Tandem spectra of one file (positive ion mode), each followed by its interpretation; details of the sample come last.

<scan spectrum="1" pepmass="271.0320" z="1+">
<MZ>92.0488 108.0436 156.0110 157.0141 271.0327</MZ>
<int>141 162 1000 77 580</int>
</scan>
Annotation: sulfamethizole, C9H10N4O2S2, [M+H]+, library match (level 2). SMILES Cc1nnc(NS(=O)(=O)c2ccc(N)cc2)s1 A positional isomer or stereoisomer could give the same spectrum. tR 2.2 min.
Fragment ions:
m/z 92.0488 C6H6N+ from *c1ccc(N)cc1
m/z 108.0436 C6H6NO+
m/z 156.0110 C6H6NO2S+ from *S(=O)(=O)c1ccc(N)cc1
m/z 271.0327 C9H11N4O2S2+ (precursor)

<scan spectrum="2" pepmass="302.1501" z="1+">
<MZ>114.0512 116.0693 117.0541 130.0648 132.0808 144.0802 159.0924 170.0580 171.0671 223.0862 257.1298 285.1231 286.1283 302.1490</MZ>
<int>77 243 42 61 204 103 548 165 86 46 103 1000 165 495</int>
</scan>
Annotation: C16H19N3O3, [M+H]+: trp-pro or an isomer (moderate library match). C1CCN(C(=O)C(N)Cc2c[nH]c3ccccc23)C1C(=O)O. tR 2.3 min.
Fragment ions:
m/z 132.0808 C9H10N+
m/z 144.0802 C10H10N+
m/z 159.0924 C10H11N2+
m/z 257.1298 C15H17N2O2+ (CH3NO lost)
m/z 285.1231 C16H17N2O3+ (NH3 lost)

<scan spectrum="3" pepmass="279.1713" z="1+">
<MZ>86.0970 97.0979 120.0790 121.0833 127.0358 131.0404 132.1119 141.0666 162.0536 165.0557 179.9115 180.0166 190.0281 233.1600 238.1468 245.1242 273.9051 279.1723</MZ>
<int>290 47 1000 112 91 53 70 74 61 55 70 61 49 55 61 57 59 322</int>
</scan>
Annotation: C15H23N2O3+; most likely C15H22N2O3 as [M+H]+. No structure assigned. tR 2.5 min.
Fragment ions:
m/z 86.0970 C5H12N+
m/z 141.0666 C6H9N2O2+
m/z 165.0557 C9H9O3+
m/z 279.1723 C15H23N2O3+ (precursor)

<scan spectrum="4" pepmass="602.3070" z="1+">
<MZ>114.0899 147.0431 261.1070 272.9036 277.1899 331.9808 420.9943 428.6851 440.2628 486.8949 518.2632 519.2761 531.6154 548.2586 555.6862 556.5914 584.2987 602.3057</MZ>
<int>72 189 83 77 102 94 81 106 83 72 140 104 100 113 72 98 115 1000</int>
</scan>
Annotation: Best formula C30H38F3N7O3 as [M+H]+; not identified further. tR 2.6 min.
Fragment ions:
m/z 518.2632 C28H35F3N3O3+ (C2H4N4 lost)
m/z 548.2586 C26H33F3N7O3+ (C4H6 lost)
m/z 584.2987 C30H37F3N7O2+ (H2O lost)
m/z 602.3057 C30H39F3N7O3+ (precursor)

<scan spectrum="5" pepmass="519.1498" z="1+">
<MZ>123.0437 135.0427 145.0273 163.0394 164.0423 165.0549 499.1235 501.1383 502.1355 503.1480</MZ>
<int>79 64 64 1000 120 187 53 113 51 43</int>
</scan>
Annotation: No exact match. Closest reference: Isochlorogenic acid A, O=C(C=Cc1ccc(O)c(O)c1)OC1CC(O)(C(=O)O)CC(OC(=O)C=Cc2ccc(O)c(O)c2)C1O ([M+H]+ 517.1341), shifted by +2.0157 (+H2). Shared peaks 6, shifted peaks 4. So [M+H]+ of C25H26O12. Probably two more hydrogens (a reduced form); the site is not known. The formula is firmer than the structure. tR 2.9 min.
Fragment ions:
m/z 145.0273 C9H5O2+
m/z 163.0394 C9H7O3+
m/z 165.0549 C9H9O3+
m/z 501.1383 C25H25O11+ (H2O lost)

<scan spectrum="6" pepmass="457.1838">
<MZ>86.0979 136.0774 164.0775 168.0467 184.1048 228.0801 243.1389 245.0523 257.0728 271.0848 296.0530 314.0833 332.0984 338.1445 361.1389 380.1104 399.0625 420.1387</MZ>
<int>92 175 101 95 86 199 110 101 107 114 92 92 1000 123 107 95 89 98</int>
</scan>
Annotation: Not annotated. tR 2.9 min.

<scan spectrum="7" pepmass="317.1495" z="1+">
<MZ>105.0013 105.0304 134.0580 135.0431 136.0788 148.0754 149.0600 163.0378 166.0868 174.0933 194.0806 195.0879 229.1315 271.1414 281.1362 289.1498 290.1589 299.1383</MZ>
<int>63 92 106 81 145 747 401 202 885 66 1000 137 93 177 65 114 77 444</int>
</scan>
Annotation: The ion is C17H21N2O4+. tR 3.3 min.
Fragment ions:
m/z 105.0304 C2H5N2O3+
m/z 135.0431 C8H7O2+
m/z 148.0754 C9H10NO+
m/z 149.0600 C9H9O2+
m/z 163.0378 C9H7O3+
m/z 166.0868 C9H12NO2+
m/z 194.0806 C10H12NO3+
m/z 299.1383 C17H19N2O3+ (H2O lost)

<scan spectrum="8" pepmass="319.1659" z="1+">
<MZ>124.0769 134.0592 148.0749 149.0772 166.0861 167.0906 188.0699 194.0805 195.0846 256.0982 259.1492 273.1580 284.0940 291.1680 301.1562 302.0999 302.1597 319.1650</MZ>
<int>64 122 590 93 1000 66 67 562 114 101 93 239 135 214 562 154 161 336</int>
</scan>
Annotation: C17H23N2O4+; most likely C17H22N2O4 as [M+H]+. No structure assigned. tR 3.3 min.
Fragment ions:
m/z 124.0769 C7H10NO+
m/z 134.0592 C8H8NO+
m/z 148.0749 C9H10NO+
m/z 166.0861 C9H12NO2+
m/z 188.0699 C11H10NO2+
m/z 194.0805 C10H12NO3+
m/z 256.0982 C15H14NO3+ (C2H9NO lost)
m/z 273.1580 C16H21N2O2+ (CH2O2 lost)
m/z 301.1562 C17H21N2O3+ (H2O lost)
m/z 319.1650 C17H23N2O4+ (precursor)

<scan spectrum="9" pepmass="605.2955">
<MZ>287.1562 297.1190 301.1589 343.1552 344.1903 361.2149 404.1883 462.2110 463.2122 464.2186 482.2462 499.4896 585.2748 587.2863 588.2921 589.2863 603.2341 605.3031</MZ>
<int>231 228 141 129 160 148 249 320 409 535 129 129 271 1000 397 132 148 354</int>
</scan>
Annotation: Not annotated. tR 3.5 min.

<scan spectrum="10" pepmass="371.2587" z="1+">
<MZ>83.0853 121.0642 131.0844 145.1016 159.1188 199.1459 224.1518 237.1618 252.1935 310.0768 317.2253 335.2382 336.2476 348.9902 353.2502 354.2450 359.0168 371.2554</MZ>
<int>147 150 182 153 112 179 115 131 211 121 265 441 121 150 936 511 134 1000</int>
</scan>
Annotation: The ion is C24H35O3+. tR 3.8 min.
Fragment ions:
m/z 83.0853 C6H11+
m/z 121.0642 C8H9O+
m/z 131.0844 C10H11+
m/z 145.1016 C11H13+
m/z 317.2253 C24H29+ (3 H2O lost)
m/z 335.2382 C24H31O+ (2 H2O lost)
m/z 353.2502 C24H33O2+ (H2O lost)
m/z 371.2554 C24H35O3+ (precursor)

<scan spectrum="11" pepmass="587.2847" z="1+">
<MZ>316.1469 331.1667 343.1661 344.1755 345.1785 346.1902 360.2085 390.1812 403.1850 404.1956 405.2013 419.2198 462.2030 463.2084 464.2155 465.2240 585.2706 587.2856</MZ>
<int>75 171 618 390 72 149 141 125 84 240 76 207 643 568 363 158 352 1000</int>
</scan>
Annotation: C33H39N4O6+; most likely C33H38N4O6 as [M+H]+. No structure assigned. tR 4.2 min.
Fragment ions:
m/z 331.1667 C18H23N2O4+
m/z 343.1661 C19H23N2O4+
m/z 344.1755 C22H22N3O+
m/z 346.1902 C22H24N3O+
m/z 360.2085 C23H26N3O+
m/z 390.1812 C23H24N3O3+
m/z 403.1850 C21H27N2O6+
m/z 404.1956 C24H26N3O3+
m/z 463.2084 C28H31O6+
m/z 464.2155 C26H30N3O5+
m/z 465.2240 C28H33O6+
m/z 587.2856 C33H39N4O6+ (precursor)
Chance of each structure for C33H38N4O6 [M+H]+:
C=CC1=C(C)C(Cc2[nH]c(C=c3[nH]c(=CC4=NC(=O)C(C)C4=CC)c(C)c3CCC(=O)O)c(CCC(=O)O)c2C)NC1=O: 30%
not listed: 70%

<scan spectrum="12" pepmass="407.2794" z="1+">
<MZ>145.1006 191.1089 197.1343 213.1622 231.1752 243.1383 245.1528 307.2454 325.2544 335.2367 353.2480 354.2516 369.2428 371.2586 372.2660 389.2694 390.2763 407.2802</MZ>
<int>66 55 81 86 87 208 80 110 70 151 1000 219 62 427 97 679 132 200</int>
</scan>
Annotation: [M+H]+ of C24H38O5. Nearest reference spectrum 3-alpha-7-beta-12-keto, CC(CCC(=O)O)C1CCC2C3C(O)CC4CC(O)CCC4(C)C3CC(=O)C12C; the fit is partial, so an isomer is as likely. Could also be 7-Ketodeoxycholic acid (CC(CCC(=O)O)C1CCC2C3C(=O)CC4CC(O)CCC4(C)C3CC(O)C12C). tR 4.2 min.
Fragment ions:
m/z 145.1006 C11H13+
m/z 213.1622 C16H21+
m/z 231.1752 C16H23O+
m/z 245.1528 C16H21O2+
m/z 325.2544 C23H33O+ (CH6O4 lost)
m/z 335.2367 C24H31O+ (H8O4 lost)
m/z 353.2480 C24H33O2+ (3 H2O lost)
m/z 371.2586 C24H35O3+ (2 H2O lost)
m/z 389.2694 C24H37O4+ (H2O lost)
m/z 407.2802 C24H39O5+ (precursor)

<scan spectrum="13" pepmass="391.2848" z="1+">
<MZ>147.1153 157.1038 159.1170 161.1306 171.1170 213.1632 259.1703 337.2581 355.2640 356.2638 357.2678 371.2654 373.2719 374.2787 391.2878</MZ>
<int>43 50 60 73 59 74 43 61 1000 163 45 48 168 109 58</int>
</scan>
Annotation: The ion is C24H39O4+. tR 4.5 min.
Fragment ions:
m/z 159.1170 C12H15+
m/z 171.1170 C13H15+
m/z 213.1632 C16H21+
m/z 259.1703 C17H23O2+
m/z 355.2640 C24H35O2+ (2 H2O lost)
m/z 373.2719 C24H37O3+ (H2O lost)
m/z 391.2878 C24H39O4+ (precursor)

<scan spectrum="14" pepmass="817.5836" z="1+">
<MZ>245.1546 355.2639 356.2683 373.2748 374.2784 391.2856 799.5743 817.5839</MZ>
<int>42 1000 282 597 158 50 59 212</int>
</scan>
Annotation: The ion is C48H81O10+. tR 4.5 min.
Fragment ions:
m/z 245.1546 C16H21O2+
m/z 355.2639 C24H35O2+
m/z 373.2748 C24H37O3+
m/z 391.2856 C24H39O4+
m/z 799.5743 C48H79O9+ (H2O lost)
m/z 817.5839 C48H81O10+ (precursor)
Chance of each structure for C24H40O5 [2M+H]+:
cholic acid, CC(CCC(=O)O)C1CCC2C3C(O)CC4CC(O)CCC4(C)C3CC(O)C12C: 30%
not listed: 70%

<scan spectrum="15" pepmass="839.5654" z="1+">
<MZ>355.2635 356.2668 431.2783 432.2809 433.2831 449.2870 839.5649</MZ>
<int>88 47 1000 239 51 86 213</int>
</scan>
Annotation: The ion is C48H80NaO10+. tR 4.6 min.

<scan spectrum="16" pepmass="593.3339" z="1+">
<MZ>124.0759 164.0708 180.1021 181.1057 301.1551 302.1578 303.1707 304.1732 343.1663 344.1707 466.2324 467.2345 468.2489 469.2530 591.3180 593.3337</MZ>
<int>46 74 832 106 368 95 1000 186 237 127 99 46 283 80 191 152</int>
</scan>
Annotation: C33H45N4O6+; most likely C33H44N4O6 as [M+H]+. No structure assigned. tR 4.7 min.
Fragment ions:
m/z 124.0759 C7H10NO+
m/z 164.0708 C9H10NO2+
m/z 180.1021 C10H14NO2+
m/z 301.1551 C17H21N2O3+
m/z 303.1707 C17H23N2O3+
m/z 343.1663 C19H23N2O4+
m/z 466.2324 C26H32N3O5+
m/z 468.2489 C26H34N3O5+
m/z 593.3337 C33H45N4O6+ (precursor)
Chance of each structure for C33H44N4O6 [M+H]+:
Urobilinogen, CCC1=C(C)C(Cc2[nH]c(Cc3[nH]c(CC4NC(=O)C(C)=C4CC)c(C)c3CCC(=O)O)c(CCC(=O)O)c2C)NC1=O: 47%
CCC1=C(C)C(Cc2[nH]c(Cc3[nH]c(CC4NC(=O)C(CC)=C4C)c(C)c3CCC(=O)O)c(CCC(=O)O)c2C)NC1=O: 14%
not listed: 39%

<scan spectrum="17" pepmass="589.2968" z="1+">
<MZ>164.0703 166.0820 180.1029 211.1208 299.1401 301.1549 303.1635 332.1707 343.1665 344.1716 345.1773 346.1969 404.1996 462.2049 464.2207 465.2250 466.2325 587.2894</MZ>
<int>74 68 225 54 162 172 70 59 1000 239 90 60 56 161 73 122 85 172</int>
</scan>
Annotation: C33H41N4O6+; most likely C33H40N4O6 as [M+H]+. No structure assigned. tR 5.0 min.
Fragment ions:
m/z 164.0703 C9H10NO2+
m/z 166.0820 C4H12N3O4+
m/z 180.1029 C10H14NO2+
m/z 299.1401 C17H19N2O3+
m/z 301.1549 C17H21N2O3+
m/z 343.1665 C19H23N2O4+
m/z 346.1969 C15H28N3O6+
m/z 404.1996 C24H26N3O3+
m/z 465.2250 C28H33O6+
m/z 466.2325 C26H32N3O5+
Chance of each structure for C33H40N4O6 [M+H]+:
C=CC1=C(C)C(CC2=NC(=Cc3[nH]c(CC4NC(=O)C(C)=C4CC)c(C)c3CCC(=O)O)C(CCC(=O)O)=C2C)NC1=O: 22%
not listed: 78%

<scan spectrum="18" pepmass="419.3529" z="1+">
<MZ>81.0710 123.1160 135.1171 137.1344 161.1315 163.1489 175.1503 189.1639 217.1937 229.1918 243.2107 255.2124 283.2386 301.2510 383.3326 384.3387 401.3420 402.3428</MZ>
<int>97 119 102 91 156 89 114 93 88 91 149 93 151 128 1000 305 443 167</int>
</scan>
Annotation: The ion is C27H47O3+. tR 5.2 min.
Fragment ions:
m/z 81.0710 C6H9+
m/z 123.1160 C9H15+
m/z 135.1171 C10H15+
m/z 161.1315 C12H17+
m/z 163.1489 C12H19+
m/z 189.1639 C14H21+
m/z 217.1937 C16H25+
m/z 243.2107 C18H27+
m/z 301.2510 C21H33O+
m/z 383.3326 C27H43O+ (2 H2O lost)
m/z 401.3420 C27H45O2+ (H2O lost)

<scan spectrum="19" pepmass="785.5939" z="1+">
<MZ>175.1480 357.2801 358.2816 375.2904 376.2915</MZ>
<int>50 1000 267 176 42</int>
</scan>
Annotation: The ion is C48H81O8+. Class: Steroids and steroid derivatives. tR 5.2 min.
Fragment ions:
m/z 175.1480 C13H19+
m/z 357.2801 C24H37O2+
m/z 375.2904 C24H39O3+
Chance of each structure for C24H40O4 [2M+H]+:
ChenoDeoxyCholic acid, CC(CCC(=O)O)C1CCC2C3C(O)CC4CC(O)CCC4(C)C3CCC12C: 30%
Hyodeoxycholic acid, CC(CCC(=O)O)C1CCC2C3CC(O)C4CC(O)CCC4(C)C3CCC12C: 6%
not listed: 64%

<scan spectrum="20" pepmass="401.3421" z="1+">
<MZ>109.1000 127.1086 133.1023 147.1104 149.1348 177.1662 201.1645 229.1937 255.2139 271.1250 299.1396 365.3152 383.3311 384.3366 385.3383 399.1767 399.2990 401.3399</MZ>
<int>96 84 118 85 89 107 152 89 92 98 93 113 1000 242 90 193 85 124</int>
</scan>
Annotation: The ion is C27H45O2+. tR 5.3 min.
Fragment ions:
m/z 109.1000 C8H13+
m/z 133.1023 C10H13+
m/z 201.1645 C15H21+
m/z 229.1937 C17H25+
m/z 383.3311 C27H43O+ (H2O lost)
m/z 401.3399 C27H45O2+ (precursor)
Chance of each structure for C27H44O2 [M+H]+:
alfacalcidol, C=C1C(=CC=C2CCCC3(C)C2CCC3C(C)CCCC(C)C)CC(O)CC1O: 33%
cholesta-5,7-dien-3beta,25-diol, CC(CCCC(C)(C)O)C1CCC2C3=CC=C4CC(O)CCC4(C)C3CCC21C: 7%
3beta-hydroxy-5-cholesten-26-al, CC(C=O)CCCC(C)C1CCC2C3CC=C4CC(O)CCC4(C)C3CCC12C: 7%
cholesta-5,7-dien-3beta,24S-diol, CC(C)C(O)CCC(C)C1CCC2C3=CC=C4CC(O)CCC4(C)C3CCC21C: 6%
25-epoxycholesterol, CC(CCC1OC1(C)C)C1CCC2C3CC=C4CC(O)CCC4(C)C3CCC12C: 5%
not listed: 42%

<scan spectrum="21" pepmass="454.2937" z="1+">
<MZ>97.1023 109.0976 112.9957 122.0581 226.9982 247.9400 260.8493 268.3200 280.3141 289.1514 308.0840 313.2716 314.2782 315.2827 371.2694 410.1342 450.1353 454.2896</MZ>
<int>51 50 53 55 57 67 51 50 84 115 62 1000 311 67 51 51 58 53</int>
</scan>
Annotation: Level 3: LPE 16:0 | C21H44NO7P | [M+H]+. tR 5.8 min.
Fragment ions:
m/z 97.1023 C7H13+
m/z 313.2716 C19H37O3+
m/z 454.2896 C21H45NO7P+ (precursor)

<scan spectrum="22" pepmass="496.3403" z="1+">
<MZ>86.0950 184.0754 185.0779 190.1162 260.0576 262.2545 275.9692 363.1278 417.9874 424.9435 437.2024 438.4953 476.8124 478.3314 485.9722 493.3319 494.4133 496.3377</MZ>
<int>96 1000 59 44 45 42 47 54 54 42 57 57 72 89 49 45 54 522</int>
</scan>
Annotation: The ion is C24H51NO7P+. Class: Glycerophospholipids. tR 5.9 min.
Fragment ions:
m/z 184.0754 C12H10NO+
m/z 262.2545 C18H32N+
m/z 478.3314 C24H49NO6P+ (H2O lost)
m/z 496.3377 C24H51NO7P+ (precursor)

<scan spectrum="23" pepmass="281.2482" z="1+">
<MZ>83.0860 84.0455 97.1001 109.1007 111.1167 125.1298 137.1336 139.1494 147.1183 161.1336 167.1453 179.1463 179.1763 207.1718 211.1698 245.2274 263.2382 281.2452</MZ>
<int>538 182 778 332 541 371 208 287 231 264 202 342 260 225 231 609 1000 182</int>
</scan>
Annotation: The ion is C18H33O2+. tR 6.0 min.
Fragment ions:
m/z 83.0860 C6H11+
m/z 97.1001 C7H13+
m/z 109.1007 C8H13+
m/z 111.1167 C8H15+
m/z 137.1336 C10H17+
m/z 139.1494 C10H19+
m/z 211.1698 C13H23O2+ (C5H10 lost)
m/z 245.2274 C18H29+ (2 H2O lost)
m/z 263.2382 C18H31O+ (H2O lost)
m/z 281.2452 C18H33O2+ (precursor)

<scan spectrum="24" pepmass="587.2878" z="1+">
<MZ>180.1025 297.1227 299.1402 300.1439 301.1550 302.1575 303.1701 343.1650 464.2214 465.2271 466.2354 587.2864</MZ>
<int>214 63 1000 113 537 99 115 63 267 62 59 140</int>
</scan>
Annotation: C33H39N4O6+; most likely C33H38N4O6 as [M+H]+. No structure assigned. Class: Tetrapyrroles and derivatives. tR 6.1 min.
Fragment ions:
m/z 180.1025 C10H14NO2+
m/z 297.1227 C17H17N2O3+
m/z 299.1402 C17H19N2O3+
m/z 301.1550 C17H21N2O3+
m/z 303.1701 C17H23N2O3+
m/z 343.1650 C19H23N2O4+
m/z 587.2864 C33H39N4O6+ (precursor)
Chance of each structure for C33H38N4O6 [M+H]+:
C=CC1=C(C)C(=Cc2[nH]c(Cc3[nH]c(CC4NC(=O)C(C)=C4C=C)c(C)c3CCC(=O)O)c(CCC(=O)O)c2C)NC1=O: 44%
not listed: 56%

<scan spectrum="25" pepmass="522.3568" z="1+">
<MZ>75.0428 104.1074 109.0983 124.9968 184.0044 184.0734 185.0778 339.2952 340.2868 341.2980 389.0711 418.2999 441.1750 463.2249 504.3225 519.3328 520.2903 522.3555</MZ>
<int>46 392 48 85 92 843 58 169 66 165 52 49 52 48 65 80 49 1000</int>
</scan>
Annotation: Level 3: LPC 18:1 | C26H52NO7P | [M+H]+. tR 6.3 min.
Fragment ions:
m/z 75.0428 C3H7O2+
m/z 104.1074 C5H14NO+
m/z 184.0734 C5H15NO4P+
m/z 340.2868 C20H38NO3+
m/z 522.3555 C26H53NO7P+ (precursor)

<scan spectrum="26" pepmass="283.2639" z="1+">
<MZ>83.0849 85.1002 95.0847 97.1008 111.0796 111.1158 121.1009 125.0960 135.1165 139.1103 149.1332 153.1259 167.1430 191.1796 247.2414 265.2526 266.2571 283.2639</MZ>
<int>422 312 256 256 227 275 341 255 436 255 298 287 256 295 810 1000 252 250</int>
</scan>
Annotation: The ion is C18H35O2+. tR 6.3 min.
Fragment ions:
m/z 83.0849 C6H11+
m/z 85.1002 C6H13+
m/z 95.0847 C7H11+
m/z 97.1008 C7H13+
m/z 111.0796 C7H11O+
m/z 111.1158 C8H15+
m/z 121.1009 C9H13+
m/z 125.0960 C8H13O+
m/z 135.1165 C10H15+
m/z 149.1332 C11H17+
m/z 167.1430 C11H19O+
m/z 247.2414 C18H31+ (2 H2O lost)
m/z 265.2526 C18H33O+ (H2O lost)
m/z 283.2639 C18H35O2+ (precursor)

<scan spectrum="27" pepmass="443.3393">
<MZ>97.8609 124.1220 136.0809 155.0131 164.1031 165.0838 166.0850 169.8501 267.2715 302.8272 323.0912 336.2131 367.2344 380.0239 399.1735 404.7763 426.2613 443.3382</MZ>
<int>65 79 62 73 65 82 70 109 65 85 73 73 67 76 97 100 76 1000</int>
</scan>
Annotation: Unknown. tR 6.6 min.

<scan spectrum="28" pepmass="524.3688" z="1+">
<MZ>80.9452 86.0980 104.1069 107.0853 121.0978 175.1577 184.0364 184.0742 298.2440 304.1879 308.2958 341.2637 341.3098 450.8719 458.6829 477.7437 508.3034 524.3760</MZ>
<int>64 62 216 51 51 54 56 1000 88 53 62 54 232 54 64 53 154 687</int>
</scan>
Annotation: Level 3: LPC 18:0 | C26H54NO7P | [M+H]+. Branching and the place of the chain on the backbone are not determined. tR 6.9 min.
Fragment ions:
m/z 104.1069 C5H14NO+
m/z 107.0853 C8H11+
m/z 184.0364 C4H11NO5P+
m/z 184.0742 C5H15NO4P+
m/z 308.2958 C20H38NO+
m/z 524.3760 C26H55NO7P+ (precursor)

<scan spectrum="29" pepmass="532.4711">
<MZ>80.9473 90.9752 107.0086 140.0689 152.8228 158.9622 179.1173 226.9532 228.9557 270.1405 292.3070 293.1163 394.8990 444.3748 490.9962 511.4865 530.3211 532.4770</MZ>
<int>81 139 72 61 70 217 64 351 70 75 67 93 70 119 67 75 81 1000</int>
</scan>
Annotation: Unassigned. tR 9.2 min.

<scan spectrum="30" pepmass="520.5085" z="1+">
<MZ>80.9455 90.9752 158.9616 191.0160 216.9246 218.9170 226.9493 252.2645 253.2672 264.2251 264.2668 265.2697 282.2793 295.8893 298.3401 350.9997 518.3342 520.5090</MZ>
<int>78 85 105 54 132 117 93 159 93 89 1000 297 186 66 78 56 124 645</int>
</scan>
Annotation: The ion is C34H66NO2+. tR 9.7 min.
Fragment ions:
m/z 264.2668 C18H34N+
m/z 282.2793 C18H36NO+
m/z 520.5090 C34H66NO2+ (precursor)

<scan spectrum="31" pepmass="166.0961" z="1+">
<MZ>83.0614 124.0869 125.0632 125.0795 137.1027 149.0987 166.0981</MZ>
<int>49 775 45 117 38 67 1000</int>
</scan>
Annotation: C8H12N3O+; most likely C8H11N3O as [M+H]+. No structure assigned. Class: Organonitrogen compounds. tR 10.0 min.
Fragment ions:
m/z 83.0614 C4H7N2+ (C4H5NO lost)
m/z 124.0869 C6H10N3+ (C2H2O lost)
m/z 166.0981 C8H12N3O+ (precursor)
Chance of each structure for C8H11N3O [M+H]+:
N-(4,6-dimethylpyrimidin-2-yl)acetamide, CC(=O)Nc1nc(C)cc(C)n1: 5%
N-(2,5-dimethylpyrimidin-4-yl)acetamide, CC(=O)Nc1nc(C)ncc1C (in silico): 5%
not listed: 90%

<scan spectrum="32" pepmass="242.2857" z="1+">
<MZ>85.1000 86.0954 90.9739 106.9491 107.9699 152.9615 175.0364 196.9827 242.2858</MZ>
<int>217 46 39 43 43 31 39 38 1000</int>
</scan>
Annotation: The ion is C16H36N+. tR 10.3 min.
Fragment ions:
m/z 85.1000 C6H13+
m/z 86.0954 C5H12N+
m/z 242.2858 C16H36N+ (precursor)

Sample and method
Sample origin: Homo sapiens
Acquired on: impact
Preparation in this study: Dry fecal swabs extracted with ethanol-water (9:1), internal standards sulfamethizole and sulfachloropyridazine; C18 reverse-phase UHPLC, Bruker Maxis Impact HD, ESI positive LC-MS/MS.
Clinical group: healthy
Method: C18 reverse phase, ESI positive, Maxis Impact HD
Material: feces
Time: day 18
Extract: ethanol-water (9:1)
Data set: Malawi Legume Study
